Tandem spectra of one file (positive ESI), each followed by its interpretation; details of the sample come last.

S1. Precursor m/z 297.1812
m=180.102 h=100 [C10H14NO2+ (C5H11NO2 lost)];
m=150.091 h=12 [C9H12NO+ (C6H13NO3 lost)];
m=80.050 h=11 [C5H6N+];
m=101.060 h=10 [C5H9O2+ (C10H16N2O2 lost)];
m=295.167 h=9;
m=178.086 h=8 [C10H12NO2+ (C5H13NO2 lost)];
m=297.183 h=7 [C15H25N2O4+ (precursor)];
m=181.105 h=6
Call: Tentative composition C15H25N2O4+. Another ion of the same compound would help confirm this. Estimated probability 0.57. Eluted at 154 s.

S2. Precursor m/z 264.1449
m=200.129 h=100 [C10H18NO3+ (CH2O2 + H2O lost)];
m=182.118 h=33 [C10H16NO2+ (CH6O4 lost)];
m=131.058 h=23;
m=228.123 h=22 [C11H18NO4+ (2 H2O lost)];
m=87.031 h=13;
m=246.133 h=8 [C11H20NO5+ (H2O lost)];
m=201.132 h=8;
m=86.097 h=8 [C5H12N+ (C6H10O6 lost)];
m=128.108 h=6 [C7H14NO+ (C4H8O5 lost)];
m=218.139 h=6 [C10H20NO4+ (CH2O2 lost)];
m=144.067 h=6 [C6H10NO3+ (C5H12O3 lost)];
m=130.041 h=6;
m=98.097 h=5 [C6H12N+ (C5H10O6 lost)];
m=114.055 h=5 [C5H8NO2+ (C6H14O4 lost)];
m=126.056 h=4 [C6H8NO2+ (C5H14O4 lost)];
m=108.044 h=4 [C6H6NO+ (C5H16O5 lost)]
Call: C11H22NO6+; most likely C11H21NO6 as [M+H]+. No structure assigned. Class: Carboxylic acids and derivatives. Estimated probability 0.98. Eluted at 24 s.
Candidates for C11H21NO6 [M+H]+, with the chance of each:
- 0.19 CC(C)CC(NCC(=O)C(O)C(O)CO)C(=O)O
- 0.16 CC(C)CC(NCC1(O)OCC(O)C1O)C(=O)O (in silico)
- 0.65 none of these

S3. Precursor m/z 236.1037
m=218.093 h=100 [C11H12N3O2+ (H2O lost)];
m=150.068 h=37 [C9H10O2+•];
m=200.082 h=36 [C11H10N3O+ (2 H2O lost)];
m=137.107 h=33 [C8H13N2+ (C3HNO3 lost)];
m=120.081 h=26 [C8H10N+ (C3H4N2O3 lost)];
m=162.067 h=21 [C8H8N3O+ (C3H6O2 lost)];
m=149.058 h=20;
m=236.103 h=18 [C11H14N3O3+ (precursor)];
m=190.099 h=13 [C10H12N3O+ (CH2O2 lost)];
m=107.049 h=13 [C7H7O+ (C4H7N3O2 lost)];
m=176.046 h=10 [C8H6N3O2+ (C3H8O lost)];
m=121.067 h=10;
m=122.083 h=9;
m=80.050 h=8 [C5H6N+ (C6H8N2O3 lost)];
m=87.044 h=7 [C4H7O2+ (C7H7N3O lost)];
m=84.960 h=7;
m=219.097 h=7;
m=130.067 h=6;
m=163.124 h=6;
m=132.079 h=6;
m=151.070 h=6;
m=135.093 h=5;
m=101.060 h=4 [C5H9O2+ (C6H5N3O lost)]
Call: C11H14N3O3+; most likely C11H13N3O3 as [M+H]+. No structure assigned. Class: Carboxylic acids and derivatives. Estimated probability 0.97. Eluted at 54 s.
Candidates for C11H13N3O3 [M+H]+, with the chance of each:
- 0.18 O=C(O)CCCNc1nc2ccc(O)cc2[nH]1 (in silico)
- 0.82 none of these

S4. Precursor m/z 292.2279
m=292.227 h=100 [C18H30NO2+ (precursor)];
m=274.217 h=62 [C18H28NO+ (H2O lost)];
m=168.102 h=21 [C9H14NO2+ (C9H16 lost)];
m=275.219 h=18;
m=108.080 h=18 [C7H10N+ (C11H20O2 lost)];
m=246.223 h=14 [C17H28N+ (CH2O2 lost)];
m=163.136 h=11 [C11H17N+•];
m=120.080 h=10 [C8H10N+ (C10H20O2 lost)];
m=176.145 h=7;
m=150.092 h=5 [C9H12NO+ (C9H18O lost)];
m=121.084 h=4;
m=134.096 h=4 [C9H12N+ (C9H18O2 lost)];
m=109.085 h=3;
m=164.141 h=3
Call: C18H30NO2+; most likely C18H29NO2 as [M+H]+. No structure assigned. Estimated probability 0.96. Eluted at 250 s.

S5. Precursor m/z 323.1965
m=180.102 h=100 [C10H14NO2+ (C7H13NO2 lost)];
m=108.081 h=92 [C7H10N+];
m=168.102 h=54 [C9H14NO2+ (C8H13NO2 lost)];
m=138.093 h=24 [C8H12NO+ (C9H15NO3 lost)];
m=166.087 h=22 [C9H12NO2+ (C8H15NO2 lost)];
m=245.166 h=19 [C15H21N2O+ (C2H6O3 lost)];
m=124.076 h=18 [C7H10NO+ (C10H17NO3 lost)];
m=181.105 h=12;
m=156.101 h=11 [C8H14NO2+ (C9H13NO2 lost)];
m=305.188 h=9;
m=120.082 h=9;
m=109.084 h=9;
m=95.086 h=8 [C7H11+];
m=150.092 h=8 [C9H12NO+ (C8H15NO3 lost)];
m=121.087 h=7;
m=162.090 h=6;
m=167.091 h=6;
m=280.094 h=5;
m=218.120 h=5;
m=122.097 h=4 [C8H12N+];
m=217.169 h=4
Call: Tentative composition C17H27N2O4+. Estimated probability 0.64. Eluted at 221 s.

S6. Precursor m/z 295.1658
m=295.165 h=100 [C15H23N2O4+ (precursor)];
m=195.113 h=78 [C10H15N2O2+ (C5H8O2 lost)];
m=133.076 h=17 [C8H9N2+ (C7H14O4 lost)];
m=177.103 h=10 [C10H13N2O+ (C5H10O3 lost)];
m=95.060 h=8 [C5H7N2+];
m=196.116 h=8;
m=101.059 h=7 [C5H9O2+ (C10H14N2O2 lost)];
m=197.128 h=4 [C10H17N2O2+ (C5H6O2 lost)];
m=121.076 h=4 [C7H9N2+ (C8H14O4 lost)];
m=83.050 h=3 [C5H7O+]
Call: Tentative composition C15H23N2O4+. Estimated probability 0.61. Eluted at 126 s.

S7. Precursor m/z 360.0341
m=281.062 h=100 [C8H14N6NaS2+ (HNO2S lost)];
m=239.039 h=61;
m=211.008 h=15 [C5H8N4NaS2+ (C3H7N3O2S lost)];
m=193.982 h=10 [C5H5N3NaS2+ (C3H10N4O2S lost)];
m=155.039 h=7 [C5H7N4S+];
m=240.043 h=7;
m=282.066 h=7;
m=283.057 h=6;
m=162.056 h=6;
m=264.033 h=6;
m=84.081 h=5;
m=357.198 h=5;
m=136.076 h=5;
m=244.119 h=5;
m=185.166 h=4;
m=187.085 h=4
Call: Tentative: famotidine (C8H15N7O2S3, [M+Na]+), NC(N)=Nc1nc(CSCCC(N)=NS(N)(=O)=O)cs1, or a close isomer. Belongs to Organoheterocyclic compounds > Azoles. Eluted at 42 s.

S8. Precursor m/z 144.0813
m=144.080 h=100 [C10H10N+ (precursor)];
m=115.054 h=83 [C9H7+ (CH3N lost)];
m=117.060 h=61;
m=91.054 h=31 [C7H7+ (C3H3N lost)];
m=116.060 h=26;
m=142.066 h=20;
m=128.051 h=16;
m=127.054 h=13 [C10H7+ (NH3 lost)];
m=103.055 h=12 [C8H7+ (C2H3N lost)];
m=89.039 h=8 [C7H5+ (C3H5N lost)];
m=118.065 h=6;
m=129.056 h=5;
m=92.059 h=4;
m=90.045 h=4;
m=77.037 h=3
Call: Ion formula C10H10N+; adduct and structure open. Class: Indoles and derivatives. Estimated probability 1.00. Eluted at 69 s.

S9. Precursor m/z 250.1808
m=150.129 h=100 [C10H16N+ (C5H8O2 lost)];
m=250.181 h=23 [C15H24NO2+ (precursor)];
m=93.057 h=14 [C6H7N+•];
m=151.131 h=7;
m=174.021 h=4
Call: Ion formula C15H24NO2+; adduct and structure open. Estimated probability 0.93. Eluted at 187 s.

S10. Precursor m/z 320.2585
m=320.259 h=100 [C20H34NO2+ (precursor)];
m=220.207 h=30 [C15H26N+ (C5H8O2 lost)];
m=80.048 h=12;
m=91.055 h=5 [C7H7+];
m=81.052 h=5;
m=166.087 h=5 [C9H12NO2+ (C11H22 lost)];
m=121.104 h=5
Call: Ion formula C20H34NO2+; adduct and structure open. Estimated probability 0.98. Eluted at 289 s.

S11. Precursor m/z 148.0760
m=133.053 h=100 [C8H7NO+•];
m=130.065 h=45 [C9H8N+ (H2O lost)];
m=104.049 h=39 [C7H6N+ (C2H4O lost)];
m=105.034 h=34 [C7H5O+ (C2H5N lost)];
m=103.054 h=26 [C8H7+ (CH3NO lost)];
m=148.076 h=22 [C9H10NO+ (precursor)];
m=120.082 h=21;
m=77.039 h=10 [C6H5+ (C3H5NO lost)];
m=134.055 h=9;
m=105.054 h=8;
m=131.069 h=7
Call: 3-methyl-2-oxindole, C9H9NO, [M+H]+, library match (level 2). SMILES CC1C(=O)Nc2ccccc21 Ambiguous: Cc1c(O)[nH]c2ccccc12 fits too. Belongs to Organoheterocyclic compounds > Indoles and derivatives. Eluted at 200 s.

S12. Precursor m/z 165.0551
m=95.049 h=100 [C6H7O+ (C3H2O2 lost)];
m=91.055 h=49 [C7H7+ (C2H2O3 lost)];
m=123.045 h=35 [C7H7O2+ (C2H2O lost)];
m=119.049 h=34 [C8H7O+ (CH2O2 lost)];
m=77.040 h=32;
m=65.040 h=12;
m=103.054 h=10 [C8H7+ (CH2O3 lost)];
m=163.124 h=9;
m=84.961 h=8;
m=105.045 h=7;
m=149.048 h=7;
m=94.066 h=6;
m=146.036 h=6;
m=121.081 h=5;
m=107.050 h=5 [C7H7O+ (C2H2O2 lost)];
m=122.082 h=5;
m=96.051 h=5;
m=121.054 h=5;
m=120.083 h=4;
m=94.040 h=4;
m=122.064 h=4
Call: Ion formula C9H9O3+; adduct and structure open. Estimated probability 1.00. Eluted at 21 s.

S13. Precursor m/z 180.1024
m=134.097 h=100 [C9H12N+ (CH2O2 lost)];
m=119.073 h=34 [C8H9N+•];
m=118.065 h=16 [C8H8N+ (C2H6O2 lost)];
m=135.099 h=6;
m=103.054 h=6 [C8H7+ (C2H7NO2 lost)];
m=91.055 h=5 [C7H7+ (C3H7NO2 lost)]
Call: C10H14NO2+; most likely C10H13NO2 as [M+H]+. No structure assigned. Estimated probability 0.99. Eluted at 31 s.
Candidates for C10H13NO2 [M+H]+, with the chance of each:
- 0.47 N-Methylphenylalanine, CNC(Cc1ccccc1)C(=O)O
- 0.53 none of these

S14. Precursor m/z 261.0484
m=155.038 h=100 [C5H7N4S+ (C3H6O2S lost)];
m=113.017 h=84 [C4H5N2S+ (C4H8N2O2S lost)];
m=138.012 h=62 [C5H4N3S+ (C3H9NO2S lost)];
m=229.049 h=11;
m=85.053 h=7;
m=156.043 h=7;
m=86.006 h=6 [C3H4NS+ (C5H9N3O2S lost)];
m=70.995 h=4 [C3H3S+ (C5H10N4O2S lost)]
Call: Ion formula C8H13N4O2S2+; adduct and structure open. Class: Azoles. Estimated probability 0.97. Eluted at 97 s.

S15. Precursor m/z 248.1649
m=148.112 h=100 [C10H14N+ (C5H8O2 lost)];
m=248.164 h=47 [C15H22NO2+ (precursor)];
m=149.111 h=19;
m=119.073 h=17 [C8H9N+•];
m=130.066 h=14 [C9H8N+ (C6H14O2 lost)];
m=118.066 h=11 [C8H8N+ (C7H14O2 lost)];
m=147.093 h=8;
m=120.079 h=7;
m=101.059 h=5 [C5H9O2+ (C10H13N lost)]
Call: Ion formula C15H22NO2+; adduct and structure open. Estimated probability 1.00. Eluted at 159 s.

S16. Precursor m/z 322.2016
m=164.071 h=100 [C9H10NO2+ (C9H18O2 lost)];
m=136.076 h=44 [C8H10NO+ (C10H18O3 lost)];
m=182.082 h=12 [C9H12NO3+ (C9H16O lost)];
m=322.203 h=10 [C18H28NO4+ (precursor)];
m=223.145 h=9;
m=204.139 h=8 [C13H18NO+ (C5H10O3 lost)];
m=165.074 h=7;
m=222.149 h=6 [C13H20NO2+ (C5H8O2 lost)]
Call: Ion formula C18H28NO4+; adduct and structure open. Estimated probability 0.99. Eluted at 186 s.

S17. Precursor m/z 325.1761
m=136.076 h=100 [C8H10NO+ (C8H15NO4 lost)];
m=126.092 h=77 [C7H12NO+ (C9H13NO4 lost)];
m=182.082 h=44 [C9H12NO3+ (C7H13NO2 lost)];
m=83.086 h=41 [C6H11+];
m=164.072 h=38 [C9H10NO2+ (C7H15NO3 lost)];
m=165.055 h=23 [C9H9O3+ (C7H16N2O2 lost)];
m=137.060 h=22 [C8H9O2+ (C8H16N2O3 lost)];
m=108.082 h=9 [C7H10N+];
m=137.080 h=9;
m=183.069 h=7;
m=127.095 h=7;
m=200.088 h=5;
m=166.056 h=5;
m=229.097 h=5 [C13H13N2O2+ (C3H12O3 lost)];
m=323.202 h=4
Call: Tentative composition C16H25N2O5+. Estimated probability 0.58. Eluted at 192 s.

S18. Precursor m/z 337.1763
m=164.071 h=100 [C9H10NO2+ (C8H15NO3 lost)];
m=291.171 h=85 [C16H23N2O3+ (CH2O2 lost)];
m=191.118 h=73 [C11H15N2O+ (C6H10O4 lost)];
m=309.181 h=56 [C16H25N2O4+ (CO lost)];
m=136.077 h=37 [C8H10NO+];
m=209.129 h=19 [C11H17N2O2+ (C6H8O3 lost)];
m=173.108 h=19 [C11H13N2+ (C6H12O5 lost)];
m=222.116 h=18 [C15H14N2+•];
m=273.161 h=16 [C16H21N2O2+ (CH2O2 + H2O lost)];
m=337.177 h=15 [C17H25N2O5+ (precursor)];
m=182.080 h=15;
m=292.173 h=13;
m=239.176 h=11 [C13H23N2O2+ (C4H2O3 lost)];
m=101.060 h=11 [C5H9O2+];
m=180.101 h=10 [C10H14NO2+ (C7H11NO3 lost)];
m=194.119 h=9;
m=146.097 h=8 [C10H12N+ (C7H13NO5 lost)];
m=124.078 h=7;
m=192.121 h=7;
m=245.166 h=7 [C15H21N2O+ (C2H4O4 lost)];
m=96.080 h=7 [C6H10N+];
m=150.089 h=7;
m=83.052 h=6;
m=139.124 h=6 [C8H15N2+ (C9H10O5 lost)];
m=122.059 h=5 [C7H8NO+];
m=152.070 h=5;
m=164.110 h=5;
m=208.122 h=5
Call: Ion formula C17H25N2O5+; adduct and structure open. Estimated probability 0.92. Eluted at 221 s.

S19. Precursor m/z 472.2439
m=287.139 h=100 [C16H19N2O3+ (C9H15NO3 lost)];
m=347.161 h=92 [C18H23N2O5+ (C7H11NO lost)];
m=472.244 h=71 [C25H34N3O6+ (precursor)];
m=412.224 h=34 [C23H30N3O4+ (C2H4O2 lost)];
m=269.129 h=24 [C16H17N2O2+];
m=330.135 h=24 [C18H20NO5+ (C7H14N2O lost)];
m=348.164 h=20;
m=329.150 h=19 [C18H21N2O4+ (C7H13NO2 lost)];
m=180.102 h=19 [C10H14NO2+];
m=288.143 h=17;
m=413.227 h=12;
m=302.140 h=10 [C17H20NO4+ (C8H14N2O2 lost)];
m=126.091 h=10 [C7H12NO+];
m=331.138 h=7;
m=166.087 h=7 [C9H12NO2+];
m=284.130 h=6 [C17H18NO3+ (C8H16N2O3 lost)];
m=270.117 h=5;
m=286.134 h=5;
m=83.086 h=5 [C6H11+];
m=241.134 h=4 [C15H17N2O+];
m=346.150 h=4
Call: C25H34N3O6+; most likely C25H33N3O6 as [M+H]+. No structure assigned. Class: Tetrapyrroles and derivatives. Estimated probability 0.92. Eluted at 257 s.

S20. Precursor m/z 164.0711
m=136.076 h=100 [C8H10NO+ (CO lost)];
m=91.054 h=27 [C7H7+ (C2H3NO2 lost)];
m=93.069 h=12;
m=137.079 h=10;
m=84.959 h=8;
m=77.039 h=7 [C6H5+ (C3H5NO2 lost)];
m=79.054 h=5 [C6H7+ (C3H3NO2 lost)];
m=92.060 h=4
Call: Ion formula C9H10NO2+; adduct and structure open. Estimated probability 1.00. Eluted at 204 s.

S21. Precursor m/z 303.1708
m=243.149 h=100 [C15H19N2O+ (C2H4O2 lost)];
m=303.168 h=17 [C17H23N2O3+ (precursor)];
m=230.142 h=15 [C14H18N2O+•];
m=215.117 h=14;
m=166.085 h=14;
m=148.076 h=10 [C9H10NO+ (C8H13NO2 lost)];
m=244.154 h=9;
m=215.156 h=9 [C14H19N2+ (C3H4O3 lost)];
m=214.110 h=8;
m=229.133 h=7 [C14H17N2O+ (C3H6O2 lost)];
m=180.103 h=7 [C10H14NO2+ (C7H9NO lost)];
m=228.127 h=6;
m=124.077 h=5 [C7H10NO+ (C10H13NO2 lost)];
m=213.105 h=4
Call: Ion formula C17H23N2O3+; adduct and structure open. Class: Tetrapyrroles and derivatives. Estimated probability 1.00. Eluted at 282 s.

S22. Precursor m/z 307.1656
m=122.060 h=100 [C7H8NO+ (C9H15NO3 lost)];
m=138.092 h=54 [C8H12NO+ (C8H11NO3 lost)];
m=150.055 h=53 [C8H8NO2+ (C8H15NO2 lost)];
m=180.101 h=51 [C10H14NO2+ (C6H9NO2 lost)];
m=164.071 h=49 [C9H10NO2+ (C7H13NO2 lost)];
m=108.045 h=48 [C6H6NO+ (C10H17NO3 lost)];
m=272.129 h=36 [C16H18NO3+ (H2O + NH3 lost)];
m=140.108 h=27 [C8H14NO+ (C8H9NO3 lost)];
m=202.123 h=26 [C13H16NO+ (C3H7NO3 lost)];
m=230.118 h=26 [C14H16NO2+ (C2H7NO2 lost)];
m=136.076 h=25 [C8H10NO+ (C8H13NO3 lost)];
m=244.135 h=24;
m=289.154 h=24 [C16H21N2O3+ (H2O lost)];
m=160.075 h=21;
m=216.138 h=21 [C14H18NO+ (C2H5NO3 lost)];
m=156.075 h=19;
m=156.012 h=18;
m=174.093 h=17;
m=187.100 h=17 [C12H13NO+•];
m=95.086 h=14 [C7H11+];
m=124.074 h=14;
m=120.081 h=13 [C8H10N+ (C8H13NO4 lost)];
m=216.105 h=12;
m=261.157 h=12;
m=215.093 h=11;
m=123.065 h=11;
m=94.064 h=10 [C6H8N+];
m=121.088 h=10
Call: C16H23N2O4+; most likely C16H22N2O4 as [M+H]+. No structure assigned. Estimated probability 0.87. Eluted at 226 s.

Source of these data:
Sample origin: Homo sapiens
Mass spectrometer: maXis
Preparation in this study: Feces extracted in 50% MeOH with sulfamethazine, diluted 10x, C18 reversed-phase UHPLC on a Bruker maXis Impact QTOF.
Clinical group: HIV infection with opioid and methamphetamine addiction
Material: feces
Method: C18 RP-UHPLC, Bruker maXis Impact
Extract: 50% methanol
Treatment: no buffer
Dataset: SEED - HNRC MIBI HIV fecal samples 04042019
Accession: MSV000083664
